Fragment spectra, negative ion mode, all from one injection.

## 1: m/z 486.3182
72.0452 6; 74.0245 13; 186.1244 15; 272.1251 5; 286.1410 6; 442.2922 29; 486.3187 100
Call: Likely formula C24H45N3O7 ([M-H]-, ion C24H44N3O7-). Class: Polypeptides. (p = 0.99).
Candidates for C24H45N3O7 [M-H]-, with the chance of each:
- CCCCCCCCCCC(O)CC(=O)NC(C(=O)NC(C(=O)NCC(=O)O)C(C)C)C(C)O (in silico) (0.06)
- CCCCCCCCCCC(O)CC(=O)NCC(=O)NC(C(=O)NC(C(=O)O)C(C)O)C(C)C (in silico) (0.05)
- CCCCCCCCCCC(O)CC(=O)NC(C(=O)NC(C(=O)NCC(=O)O)C(C)O)C(C)C (in silico) (0.04)
- not listed (0.85)
Fragment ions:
- m/z 486.3187 C24H44N3O7- (precursor)
- m/z 442.2922 C22H40N3O6- (loss of C2H4O)
- m/z 286.1410 C12H20N3O5-
- m/z 272.1251 C11H18N3O5-
- m/z 186.1244 C8H16N3O2-
- m/z 74.0245 C2H4NO2-
- m/z 72.0452 C3H6NO-

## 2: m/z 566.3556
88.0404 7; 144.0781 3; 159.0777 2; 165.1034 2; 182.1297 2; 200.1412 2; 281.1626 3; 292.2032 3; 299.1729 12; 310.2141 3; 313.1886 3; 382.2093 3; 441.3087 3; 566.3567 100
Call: Likely formula C28H49N5O7 ([M-H]-, ion C28H48N5O7-). Class: Peptidomimetics. (p = 0.98).
Candidates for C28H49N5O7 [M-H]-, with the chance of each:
- Isariin C, CCCCCCC1CC(=O)NCC(=O)NC(C(C)C)C(=O)NC(CC(C)C)C(=O)NC(C)C(=O)NC(C)C(=O)O1 (0.30)
- CCCCCCC(C)C1CC(=O)NCC(=O)NC(C)C(=O)NC(CC(C)C)C(=O)NC(C)C(=O)NC(C)C(=O)O1 (in silico) (0.03)
- not listed (0.67)
Fragment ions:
- m/z 566.3567 C28H48N5O7- (precursor)
- m/z 441.3087 C22H41N4O5-
- m/z 382.2093 C17H28N5O5-
- m/z 313.1886 C14H25N4O4-
- m/z 310.2141 C16H28N3O3-
- m/z 299.1729 C13H23N4O4-
- m/z 292.2032 C16H26N3O2-
- m/z 281.1626 C13H21N4O3-
- m/z 200.1412 C9H18N3O2-
- m/z 182.1297 C9H16N3O-
- m/z 165.1034 C9H13N2O-
- m/z 159.0777 C6H11N2O3-
- m/z 144.0781 C5H10N3O2-
- m/z 88.0404 C3H6NO2-

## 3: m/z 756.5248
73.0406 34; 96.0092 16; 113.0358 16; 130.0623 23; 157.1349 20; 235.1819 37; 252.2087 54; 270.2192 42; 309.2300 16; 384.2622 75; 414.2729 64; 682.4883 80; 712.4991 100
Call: Ion formula C37H70N7O9-; adduct and structure open. (p = 0.95).
Fragment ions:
- m/z 712.4991 C35H66N7O8- (loss of C2H4O)
- m/z 682.4883 C34H64N7O7- (loss of C3H6O2)
- m/z 414.2729 C19H36N5O5-
- m/z 384.2622 C18H34N5O4-
- m/z 309.2300 C16H29N4O2-
- m/z 270.2192 C14H28N3O2-
- m/z 252.2087 C14H26N3O-
- m/z 235.1819 C14H23N2O-
- m/z 157.1349 C8H17N2O-
- m/z 130.0623 C4H8N3O2-
- m/z 113.0358 C4H5N2O2-
- m/z 96.0092 C4H2NO2-
- m/z 73.0406 C2H5N2O-

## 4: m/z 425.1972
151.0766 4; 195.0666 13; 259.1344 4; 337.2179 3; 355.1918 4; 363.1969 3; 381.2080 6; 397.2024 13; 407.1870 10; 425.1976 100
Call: Ion formula C25H29O6-; adduct and structure open. (p = 1.00).
Fragment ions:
- m/z 425.1976 C25H29O6- (precursor)
- m/z 407.1870 C25H27O5- (loss of H2O)
- m/z 397.2024 C24H29O5- (loss of CO)
- m/z 381.2080 C24H29O4- (loss of CO2)
- m/z 363.1969 C24H27O3- (loss of CH2O3)
- m/z 355.1918 C22H27O4- (loss of C3H2O2)
- m/z 337.2179 C23H29O2- (loss of C2O4)
- m/z 259.1344 C16H19O3-
- m/z 195.0666 C10H11O4-
- m/z 151.0766 C9H11O2-

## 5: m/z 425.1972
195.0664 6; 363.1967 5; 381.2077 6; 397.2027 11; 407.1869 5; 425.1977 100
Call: Ion formula C25H29O6-; adduct and structure open. (p = 1.00).
Fragment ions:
- m/z 425.1977 C25H29O6- (precursor)
- m/z 407.1869 C25H27O5- (loss of H2O)
- m/z 397.2027 C24H29O5- (loss of CO)
- m/z 381.2077 C24H29O4- (loss of CO2)
- m/z 363.1967 C24H27O3- (loss of CH2O3)
- m/z 195.0664 C10H11O4-
